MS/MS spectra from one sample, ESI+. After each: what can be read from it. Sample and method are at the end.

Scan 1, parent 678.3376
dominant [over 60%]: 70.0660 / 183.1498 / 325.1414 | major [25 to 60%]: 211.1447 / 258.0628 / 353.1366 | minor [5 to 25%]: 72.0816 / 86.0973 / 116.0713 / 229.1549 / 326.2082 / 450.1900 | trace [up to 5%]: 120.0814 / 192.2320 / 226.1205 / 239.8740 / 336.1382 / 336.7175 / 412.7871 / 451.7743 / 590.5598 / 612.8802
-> No annotation. It comes off at 12.9 min.

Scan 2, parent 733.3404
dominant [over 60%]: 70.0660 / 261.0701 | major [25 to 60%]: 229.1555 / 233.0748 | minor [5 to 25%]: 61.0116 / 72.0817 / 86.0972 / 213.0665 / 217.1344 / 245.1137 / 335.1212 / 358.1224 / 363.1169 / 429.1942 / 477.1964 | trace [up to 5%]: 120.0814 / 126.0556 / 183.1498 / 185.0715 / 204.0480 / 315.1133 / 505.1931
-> Unknown. It comes off at 13.1 min.

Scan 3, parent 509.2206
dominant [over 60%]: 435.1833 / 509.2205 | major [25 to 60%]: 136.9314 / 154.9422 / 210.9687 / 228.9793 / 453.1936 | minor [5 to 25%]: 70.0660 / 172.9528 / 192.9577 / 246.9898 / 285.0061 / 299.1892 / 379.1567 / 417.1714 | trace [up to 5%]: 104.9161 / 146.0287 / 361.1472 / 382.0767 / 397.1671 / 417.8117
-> No annotation. It comes off at 13.3 min.

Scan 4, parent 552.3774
dominant [over 60%]: 229.1553 [C11H21N2O3+] | major [25 to 60%]: 70.0660 [C4H8N+] / 86.0972 [C5H12N+] / 211.1443 [C11H19N2O2+] / 552.3777 [C28H50N5O6+ (precursor)] | minor [5 to 25%]: 183.1497 [C10H19N2O+] / 324.2290 [C17H30N3O3+] | trace [up to 5%]: 56.9327 / 81.9225 / 222.2554 / 276.7059 / 342.2393 / 389.4533
-> C28H50N5O6+; most likely C28H49N5O6 as [M+H]+. No structure assigned. Class: Carboxylic acids and derivatives. Confidence 0.96. It comes off at 13.4 min.
Chance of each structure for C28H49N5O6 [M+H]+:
CC(C)CC(N)C(=O)N1CCCC1C(=O)NC(CC(C)C)C(=O)N1CCCC1C(=O)NC(CC(C)C)C(=O)O (0.20)
CCC(C)C(N)C(=O)N1CCCC1C(=O)NC(C(=O)N1CCCC1C(=O)NC(C(=O)O)C(C)CC)C(C)CC (in silico) (0.10)
something else (0.70)

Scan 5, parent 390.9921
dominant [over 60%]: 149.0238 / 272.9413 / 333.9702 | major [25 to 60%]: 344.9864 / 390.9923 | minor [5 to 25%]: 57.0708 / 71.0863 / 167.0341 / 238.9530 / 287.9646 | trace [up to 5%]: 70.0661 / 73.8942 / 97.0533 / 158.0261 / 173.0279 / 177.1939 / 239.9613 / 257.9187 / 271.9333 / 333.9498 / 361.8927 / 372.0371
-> No confident match or formula. It comes off at 13.6 min.

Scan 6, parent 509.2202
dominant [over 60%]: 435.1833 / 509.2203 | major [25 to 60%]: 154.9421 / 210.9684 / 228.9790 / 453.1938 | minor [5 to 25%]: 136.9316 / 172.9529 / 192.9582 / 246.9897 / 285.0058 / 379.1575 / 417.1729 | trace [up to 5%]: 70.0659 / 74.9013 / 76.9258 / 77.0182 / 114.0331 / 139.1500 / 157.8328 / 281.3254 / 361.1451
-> Not annotated. It comes off at 13.7 min.

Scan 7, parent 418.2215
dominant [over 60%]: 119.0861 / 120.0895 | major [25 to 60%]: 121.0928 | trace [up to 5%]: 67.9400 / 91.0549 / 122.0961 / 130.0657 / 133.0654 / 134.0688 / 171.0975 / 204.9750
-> Unassigned. It comes off at 13.8 min.

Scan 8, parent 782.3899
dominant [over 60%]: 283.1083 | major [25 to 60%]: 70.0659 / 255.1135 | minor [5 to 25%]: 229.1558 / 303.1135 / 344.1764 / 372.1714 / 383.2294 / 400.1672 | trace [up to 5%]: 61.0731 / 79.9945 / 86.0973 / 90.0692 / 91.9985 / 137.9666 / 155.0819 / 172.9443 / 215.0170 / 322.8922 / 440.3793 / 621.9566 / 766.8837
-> No annotation. It comes off at 13.9 min.

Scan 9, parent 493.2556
dominant [over 60%]: 195.0036 [C3H9NaO6P+] / 299.2588 [C18H35O3+] / 493.2554 [C21H43NaO9P+ (precursor)] | major [25 to 60%]: 176.9930 [C3H7NaO5P+] | minor [5 to 25%]: 57.0708 [C4H9+] / 71.0864 [C5H11+] / 81.0707 [C6H9+] / 95.0862 [C7H11+] / 269.0405 [C6H15NaO8P+] / 401.2076 [C18H35NaO6P+] / 419.2184 [C18H37NaO7P+] / 475.2438 [C21H41NaO8P+] | trace [up to 5%]: 69.0707 / 83.0863 [C6H11+] / 85.1020 [C6H13+] / 97.1019 / 109.1016 [C8H13+] / 115.0372 / 115.0567 / 120.9666 / 155.0109 / 339.2506
-> [M+Na]+ of LPG 15:0, C21H43O9P. Confidence 0.93. It comes off at 13.9 min.

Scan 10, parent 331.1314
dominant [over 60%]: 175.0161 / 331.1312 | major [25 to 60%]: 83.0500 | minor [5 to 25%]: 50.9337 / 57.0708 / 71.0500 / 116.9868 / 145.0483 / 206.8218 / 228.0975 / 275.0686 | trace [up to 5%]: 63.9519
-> Unknown. It comes off at 14.1 min.

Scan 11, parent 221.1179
dominant [over 60%]: 221.1179 [C13H17O3+ (precursor)] | major [25 to 60%]: 137.0602 [C8H9O2+] / 165.0551 [C9H9O3+] | minor [5 to 25%]: 57.0709 [C4H9+] / 73.0477 / 91.0581 / 98.9759 / 125.0601 [C7H9O2+] / 133.1016 [C10H13+] / 151.1123 [C10H15O+] / 161.0967 [C11H13O+] / 175.1122 [C12H15O+] / 179.1073 [C11H15O2+] / 193.1230 [C12H17O2+] | trace [up to 5%]: 85.0292 [C4H5O2+] / 111.0447 [C6H7O2+] / 116.9864 / 119.0861 [C9H11+] / 137.0965 [C9H13O+] / 172.1541 / 188.1041 / 193.0185
-> The ion is C13H17O3+. Confidence 1.00. It comes off at 14.3 min.

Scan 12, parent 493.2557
dominant [over 60%]: 195.0036 [C3H9NaO6P+] / 493.2551 [C21H43NaO9P+ (precursor)] | major [25 to 60%]: 176.9930 [C3H7NaO5P+] / 299.2589 [C18H35O3+] | minor [5 to 25%]: 57.0709 [C4H9+] / 71.0864 [C5H11+] / 95.0861 [C7H11+] / 401.2075 [C18H35NaO6P+] / 475.2445 [C21H41NaO8P+] | trace [up to 5%]: 57.0344 / 69.0707 [C5H9+] / 81.0708 [C6H9+] / 83.0862 / 85.1020 [C6H13+] / 97.1020 [C7H13+] / 109.1019 / 115.0371 [C3H8NaO3+] / 120.9670 / 155.0110 / 269.0401 [C6H15NaO8P+] / 339.2514 [C18H36NaO4+] / 419.2194
-> [M+Na]+ of LPG 15:0, C21H43O9P. Confidence 0.93. It comes off at 14.3 min.

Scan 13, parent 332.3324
dominant [over 60%]: 332.3322 [C23H42N+ (precursor)] | major [25 to 60%]: 91.0550 [C7H7+] | minor [5 to 25%]: 58.0661 [C3H8N+] / 240.2691 [C16H34N+] | trace [up to 5%]: 54.0050 / 120.9526 / 129.0033 / 159.8943 / 232.0091 / 280.7065 / 314.9154 / 315.3376
-> Benzyl-dimethyl-tetradecylammonium, CCCCCCCCCCCCCC[N+](C)(C)Cc1ccccc1 or a close isomer (C23H42N, [M]+). Class: Benzene and substituted derivatives. Confidence 0.94. It comes off at 14.6 min.
Chance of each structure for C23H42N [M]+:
Benzyl-dimethyl-tetradecylammonium, CCCCCCCCCCCCCC[N+](C)(C)Cc1ccccc1 (0.94)
something else (0.06)

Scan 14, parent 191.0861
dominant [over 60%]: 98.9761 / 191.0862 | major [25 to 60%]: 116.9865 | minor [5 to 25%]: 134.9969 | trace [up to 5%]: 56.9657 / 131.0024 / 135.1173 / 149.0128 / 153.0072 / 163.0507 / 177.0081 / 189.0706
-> Not annotated. It comes off at 14.7 min.

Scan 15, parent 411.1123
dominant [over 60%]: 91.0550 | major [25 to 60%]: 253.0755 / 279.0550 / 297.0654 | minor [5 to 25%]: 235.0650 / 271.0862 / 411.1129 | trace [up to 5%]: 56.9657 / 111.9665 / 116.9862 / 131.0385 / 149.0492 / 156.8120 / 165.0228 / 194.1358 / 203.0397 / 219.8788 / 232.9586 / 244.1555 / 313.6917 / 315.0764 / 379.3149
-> Not annotated. It comes off at 15.0 min.

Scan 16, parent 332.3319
dominant [over 60%]: 332.3323 [C23H42N+ (precursor)] | major [25 to 60%]: 91.0551 [C7H7+] / 240.2692 [C16H34N+] | minor [5 to 25%]: 58.0661 [C3H8N+] | trace [up to 5%]: 57.0708 [C4H9+] / 122.0817 / 142.9104 / 226.0528 / 237.8081 / 279.1403 / 279.2324 / 312.0367
-> Benzyl-dimethyl-tetradecylammonium, CCCCCCCCCCCCCC[N+](C)(C)Cc1ccccc1 or a close isomer (C23H42N, [M]+). Class: Benzene and substituted derivatives. Confidence 0.94. It comes off at 15.0 min.
Chance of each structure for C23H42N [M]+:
Benzyl-dimethyl-tetradecylammonium, CCCCCCCCCCCCCC[N+](C)(C)Cc1ccccc1 (0.94)
something else (0.06)

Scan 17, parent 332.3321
dominant [over 60%]: 332.3324 [C23H42N+ (precursor)] | major [25 to 60%]: 91.0551 [C7H7+] | minor [5 to 25%]: 58.0661 [C3H8N+] / 122.0819 / 240.2694 [C16H34N+] | trace [up to 5%]: 55.9280 / 63.0370 / 69.0365 / 74.0610 / 79.9990 / 90.1248 / 99.0649 / 119.0861 [C9H11+]
-> Benzyl-dimethyl-tetradecylammonium, CCCCCCCCCCCCCC[N+](C)(C)Cc1ccccc1 or a close isomer (C23H42N, [M]+). Class: Benzene and substituted derivatives. Confidence 0.94. It comes off at 15.3 min.
Chance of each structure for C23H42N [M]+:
Benzyl-dimethyl-tetradecylammonium, CCCCCCCCCCCCCC[N+](C)(C)Cc1ccccc1 (0.94)
something else (0.06)

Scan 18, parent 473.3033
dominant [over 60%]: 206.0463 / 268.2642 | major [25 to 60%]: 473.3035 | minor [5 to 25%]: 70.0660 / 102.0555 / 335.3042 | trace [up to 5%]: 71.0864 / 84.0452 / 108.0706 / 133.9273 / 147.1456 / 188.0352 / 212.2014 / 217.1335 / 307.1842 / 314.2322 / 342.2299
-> Unknown. It comes off at 15.4 min.

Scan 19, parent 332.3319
dominant [over 60%]: 332.3318 [C23H42N+ (precursor)] | major [25 to 60%]: 91.0549 [C7H7+] | minor [5 to 25%]: 58.0660 [C3H8N+] / 240.2691 [C16H34N+]
-> Benzyl-dimethyl-tetradecylammonium, CCCCCCCCCCCCCC[N+](C)(C)Cc1ccccc1 or a close isomer (C23H42N, [M]+). Class: Benzene and substituted derivatives. Confidence 0.97. It comes off at 15.7 min.
Chance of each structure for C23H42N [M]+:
Benzyl-dimethyl-tetradecylammonium, CCCCCCCCCCCCCC[N+](C)(C)Cc1ccccc1 (0.97)
something else (0.03)

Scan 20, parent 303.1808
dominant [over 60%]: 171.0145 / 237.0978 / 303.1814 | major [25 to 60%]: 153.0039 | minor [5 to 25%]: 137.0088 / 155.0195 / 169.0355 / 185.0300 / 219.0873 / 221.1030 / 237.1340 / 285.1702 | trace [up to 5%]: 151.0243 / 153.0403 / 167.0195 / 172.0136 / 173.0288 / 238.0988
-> Unknown. It comes off at 15.8 min.

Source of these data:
Organism or sample type: Pseudomonas putida
Acquired on: Q Exactive
Preparation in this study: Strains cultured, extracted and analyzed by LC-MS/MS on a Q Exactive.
Strain: 16YSM-E48
Title: Tiny Earth JGI strains Batch 1
